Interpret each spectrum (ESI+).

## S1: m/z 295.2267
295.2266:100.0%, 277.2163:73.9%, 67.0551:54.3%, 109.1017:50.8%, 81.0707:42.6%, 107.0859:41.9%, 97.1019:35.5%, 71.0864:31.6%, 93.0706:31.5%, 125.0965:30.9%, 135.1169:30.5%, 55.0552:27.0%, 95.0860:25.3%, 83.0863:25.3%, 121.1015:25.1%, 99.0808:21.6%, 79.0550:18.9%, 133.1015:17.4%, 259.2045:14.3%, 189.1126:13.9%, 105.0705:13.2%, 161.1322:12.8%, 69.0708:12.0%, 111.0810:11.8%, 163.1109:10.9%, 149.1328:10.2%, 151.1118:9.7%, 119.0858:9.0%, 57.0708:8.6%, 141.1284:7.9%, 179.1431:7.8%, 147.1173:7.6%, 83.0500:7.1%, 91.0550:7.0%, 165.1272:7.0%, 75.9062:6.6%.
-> Ion formula C18H31O3+; adduct and structure open. (p = 1.00). Retention time: 23.3 min.
Peak assignments: 55.0552 = C4H7+ | 57.0708 = C4H9+ | 67.0551 = C5H7+ | 69.0708 = C5H9+ | 71.0864 = C5H11+ | 79.0550 = C6H7+ | 81.0707 = C6H9+ | 83.0500 = C5H7O+ | 83.0863 = C6H11+ | 91.0550 = C7H7+ | 93.0706 = C7H9+ | 95.0860 = C7H11+ | 97.1019 = C7H13+ | 99.0808 = C6H11O+ | 105.0705 = C8H9+ | 107.0859 = C8H11+ | 109.1017 = C8H13+ | 111.0810 = C7H11O+ | 119.0858 = C9H11+ | 121.1015 = C9H13+ | 125.0965 = C8H13O+ | 133.1015 = C10H13+ | 135.1169 = C10H15+ | 141.1284 = C9H17O+ | 147.1173 = C11H15+ | 149.1328 = C11H17+ | 151.1118 = C10H15O+ | 161.1322 = C12H17+ | 165.1272 = C11H17O+ | 179.1431 = C12H19O+ | 277.2163 = C18H29O2+ | 295.2266 = C18H31O3+ (precursor)

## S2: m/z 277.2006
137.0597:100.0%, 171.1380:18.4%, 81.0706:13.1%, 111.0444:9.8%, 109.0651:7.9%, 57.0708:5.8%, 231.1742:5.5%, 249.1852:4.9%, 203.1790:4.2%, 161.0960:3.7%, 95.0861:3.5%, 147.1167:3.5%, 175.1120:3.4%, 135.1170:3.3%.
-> Likely formula C14H28O5 ([M+H]+, ion C14H29O5+). (p = 0.97). Retention time: 24.3 min.
Peak assignments: 57.0708 = C4H9+ | 81.0706 = C6H9+ | 109.0651 = C7H9O+ | 111.0444 = C6H7O2+ | 137.0597 = C8H9O2+ | 171.1380 = C10H19O2+

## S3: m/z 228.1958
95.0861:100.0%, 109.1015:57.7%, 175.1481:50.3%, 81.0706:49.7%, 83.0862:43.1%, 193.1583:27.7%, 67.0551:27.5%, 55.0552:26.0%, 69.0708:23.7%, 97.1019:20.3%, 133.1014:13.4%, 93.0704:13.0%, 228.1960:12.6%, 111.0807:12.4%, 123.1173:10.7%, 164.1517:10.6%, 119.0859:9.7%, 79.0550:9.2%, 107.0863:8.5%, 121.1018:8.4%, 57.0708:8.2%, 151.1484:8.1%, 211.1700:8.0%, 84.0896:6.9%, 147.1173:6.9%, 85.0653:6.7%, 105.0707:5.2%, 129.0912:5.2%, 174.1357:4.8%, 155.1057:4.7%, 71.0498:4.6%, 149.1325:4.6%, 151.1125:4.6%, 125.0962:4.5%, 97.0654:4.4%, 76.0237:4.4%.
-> Ion formula C13H26NO2+; adduct and structure open. Likely class: Fatty Acyls. (p = 1.00). Retention time: 23.5 min.
Peak assignments: 55.0552 = C4H7+ | 57.0708 = C4H9+ | 67.0551 = C5H7+ | 69.0708 = C5H9+ | 71.0498 = C4H7O+ | 79.0550 = C6H7+ | 81.0706 = C6H9+ | 83.0862 = C6H11+ | 85.0653 = C5H9O+ | 93.0704 = C7H9+ | 95.0861 = C7H11+ | 97.0654 = C6H9O+ | 97.1019 = C7H13+ | 105.0707 = C8H9+ | 107.0863 = C8H11+ | 109.1015 = C8H13+ | 111.0807 = C7H11O+ | 119.0859 = C9H11+ | 121.1018 = C9H13+ | 123.1173 = C9H15+ | 125.0962 = C8H13O+ | 129.0912 = C7H13O2+ | 133.1014 = C10H13+ | 147.1173 = C11H15+ | 149.1325 = C11H17+ | 151.1125 = C10H15O+ | 151.1484 = C11H19+ | 175.1481 = C13H19+ | 211.1700 = C13H23O2+ | 228.1960 = C13H26NO2+ (precursor)

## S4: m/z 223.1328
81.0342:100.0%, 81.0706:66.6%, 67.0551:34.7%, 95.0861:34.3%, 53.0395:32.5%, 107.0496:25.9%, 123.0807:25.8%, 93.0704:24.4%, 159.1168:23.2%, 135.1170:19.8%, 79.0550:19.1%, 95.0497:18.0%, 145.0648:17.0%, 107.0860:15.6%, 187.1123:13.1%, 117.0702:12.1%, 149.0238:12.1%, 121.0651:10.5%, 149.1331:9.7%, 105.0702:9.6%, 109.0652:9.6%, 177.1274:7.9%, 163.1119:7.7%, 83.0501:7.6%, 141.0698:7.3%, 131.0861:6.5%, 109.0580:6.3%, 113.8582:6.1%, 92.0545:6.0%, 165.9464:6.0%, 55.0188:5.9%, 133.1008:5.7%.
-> Ion formula C13H19O3+; adduct and structure open. (p = 1.00). Retention time: 21.6 min.
Peak assignments: 53.0395 = C4H5+ | 55.0188 = C3H3O+ | 67.0551 = C5H7+ | 79.0550 = C6H7+ | 81.0342 = C5H5O+ | 81.0706 = C6H9+ | 83.0501 = C5H7O+ | 93.0704 = C7H9+ | 95.0497 = C6H7O+ | 95.0861 = C7H11+ | 105.0702 = C8H9+ | 107.0496 = C7H7O+ | 107.0860 = C8H11+ | 109.0652 = C7H9O+ | 117.0702 = C9H9+ | 121.0651 = C8H9O+ | 123.0807 = C8H11O+ | 131.0861 = C10H11+ | 133.1008 = C10H13+ | 135.1170 = C10H15+ | 141.0698 = C11H9+ | 145.0648 = C10H9O+ | 149.1331 = C11H17+ | 159.1168 = C12H15+ | 163.1119 = C11H15O+ | 177.1274 = C12H17O+ | 187.1123 = C13H15O+

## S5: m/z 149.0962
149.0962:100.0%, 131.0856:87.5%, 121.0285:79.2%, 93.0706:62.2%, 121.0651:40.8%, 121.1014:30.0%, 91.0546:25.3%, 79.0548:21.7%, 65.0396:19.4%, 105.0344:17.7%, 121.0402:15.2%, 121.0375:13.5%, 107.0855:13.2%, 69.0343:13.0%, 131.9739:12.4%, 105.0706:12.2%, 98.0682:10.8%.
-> Ion formula C10H13O+; adduct and structure open. (p = 1.00). Retention time: 21.0 min.
Peak assignments: 65.0396 = C5H5+ | 69.0343 = C4H5O+ | 79.0548 = C6H7+ | 91.0546 = C7H7+ | 93.0706 = C7H9+ | 105.0344 = C7H5O+ | 105.0706 = C8H9+ | 107.0855 = C8H11+ | 121.0651 = C8H9O+ | 121.1014 = C9H13+ | 131.0856 = C10H11+ | 149.0962 = C10H13O+ (precursor)

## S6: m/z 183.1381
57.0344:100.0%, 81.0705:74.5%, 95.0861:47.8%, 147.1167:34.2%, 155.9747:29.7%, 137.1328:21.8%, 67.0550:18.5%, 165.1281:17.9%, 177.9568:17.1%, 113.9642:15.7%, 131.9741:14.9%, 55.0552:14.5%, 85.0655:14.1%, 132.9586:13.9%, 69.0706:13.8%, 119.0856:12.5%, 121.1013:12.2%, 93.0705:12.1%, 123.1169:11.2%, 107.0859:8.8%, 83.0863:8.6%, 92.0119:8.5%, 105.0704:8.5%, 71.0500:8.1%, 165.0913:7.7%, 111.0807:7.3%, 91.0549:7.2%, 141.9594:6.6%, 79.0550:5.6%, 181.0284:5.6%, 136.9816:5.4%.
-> Ion formula C11H19O2+; adduct and structure open. (p = 1.00). Retention time: 20.3 min.
Peak assignments: 55.0552 = C4H7+ | 57.0344 = C3H5O+ | 67.0550 = C5H7+ | 69.0706 = C5H9+ | 71.0500 = C4H7O+ | 79.0550 = C6H7+ | 81.0705 = C6H9+ | 83.0863 = C6H11+ | 85.0655 = C5H9O+ | 91.0549 = C7H7+ | 93.0705 = C7H9+ | 95.0861 = C7H11+ | 105.0704 = C8H9+ | 107.0859 = C8H11+ | 111.0807 = C7H11O+ | 119.0856 = C9H11+ | 121.1013 = C9H13+ | 123.1169 = C9H15+ | 137.1328 = C10H17+ | 147.1167 = C11H15+ | 165.1281 = C11H17O+

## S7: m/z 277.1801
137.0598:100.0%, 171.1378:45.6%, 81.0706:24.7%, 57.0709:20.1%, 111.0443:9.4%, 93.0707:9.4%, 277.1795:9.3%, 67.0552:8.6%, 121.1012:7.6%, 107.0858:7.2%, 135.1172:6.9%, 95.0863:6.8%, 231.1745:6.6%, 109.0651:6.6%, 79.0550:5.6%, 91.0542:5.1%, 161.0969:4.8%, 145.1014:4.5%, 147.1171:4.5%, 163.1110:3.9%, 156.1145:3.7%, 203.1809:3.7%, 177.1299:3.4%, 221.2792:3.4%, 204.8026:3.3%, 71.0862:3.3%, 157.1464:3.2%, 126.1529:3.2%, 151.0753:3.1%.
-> Ion formula C17H25O3+; adduct and structure open. (p = 0.99). Retention time: 24.2 min.
Peak assignments: 57.0709 = C4H9+ | 67.0552 = C5H7+ | 79.0550 = C6H7+ | 81.0706 = C6H9+ | 91.0542 = C7H7+ | 93.0707 = C7H9+ | 95.0863 = C7H11+ | 107.0858 = C8H11+ | 109.0651 = C7H9O+ | 111.0443 = C6H7O2+ | 121.1012 = C9H13+ | 135.1172 = C10H15+ | 137.0598 = C8H9O2+ | 145.1014 = C11H13+ | 147.1171 = C11H15+ | 161.0969 = C11H13O+ | 171.1378 = C10H19O2+ | 231.1745 = C16H23O+ | 277.1795 = C17H25O3+ (precursor)

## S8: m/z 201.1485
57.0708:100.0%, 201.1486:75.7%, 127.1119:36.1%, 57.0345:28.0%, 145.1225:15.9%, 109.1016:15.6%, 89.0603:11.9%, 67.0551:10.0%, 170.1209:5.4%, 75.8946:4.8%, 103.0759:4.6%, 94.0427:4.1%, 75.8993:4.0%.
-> Ion formula C11H21O3+; adduct and structure open. (p = 1.00). Retention time: 20.6 min.
Peak assignments: 57.0345 = C3H5O+ | 57.0708 = C4H9+ | 67.0551 = C5H7+ | 103.0759 = C5H11O2+ | 109.1016 = C8H13+ | 127.1119 = C8H15O+ | 145.1225 = C8H17O2+ | 201.1486 = C11H21O3+ (precursor)

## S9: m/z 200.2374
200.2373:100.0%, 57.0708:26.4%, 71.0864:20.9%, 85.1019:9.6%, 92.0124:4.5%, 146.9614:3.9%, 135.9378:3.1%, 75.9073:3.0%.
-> Ion formula C13H30N+; adduct and structure open. (p = 1.00). Retention time: 24.5 min.
Peak assignments: 57.0708 = C4H9+ | 71.0864 = C5H11+ | 85.1019 = C6H13+ | 200.2373 = C13H30N+ (precursor)

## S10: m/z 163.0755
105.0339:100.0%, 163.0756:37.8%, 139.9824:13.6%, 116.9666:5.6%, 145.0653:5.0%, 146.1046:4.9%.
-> Ion formula C10H11O2+; adduct and structure open. (p = 1.00). Retention time: 20.8 min.
Peak assignments: 105.0339 = C7H5O+ | 145.0653 = C10H9O+ | 163.0756 = C10H11O2+ (precursor)
Ranked candidates for C10H10O2 [M+H]+: Allyl benzoate, C=CCOC(=O)c1ccccc1 (0.30) | Benzoylacetone, CC(=O)CC(=O)c1ccccc1 (0.17) | other (0.53)

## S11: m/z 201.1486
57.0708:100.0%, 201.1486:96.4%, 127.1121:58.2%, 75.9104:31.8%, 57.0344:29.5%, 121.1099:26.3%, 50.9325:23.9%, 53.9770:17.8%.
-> Ion formula C11H21O3+; adduct and structure open. (p = 1.00). Retention time: 21.7 min.
Peak assignments: 57.0344 = C3H5O+ | 57.0708 = C4H9+ | 127.1121 = C8H15O+ | 201.1486 = C11H21O3+ (precursor)

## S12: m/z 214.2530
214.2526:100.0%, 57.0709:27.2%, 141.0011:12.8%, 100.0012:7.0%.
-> Ion formula C14H32N+; adduct and structure open. Likely class: Organonitrogen compounds. (p = 0.99). Retention time: 24.3 min.
Peak assignments: 57.0709 = C4H9+ | 214.2526 = C14H32N+ (precursor)

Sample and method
Instrument: Q Exactive
Run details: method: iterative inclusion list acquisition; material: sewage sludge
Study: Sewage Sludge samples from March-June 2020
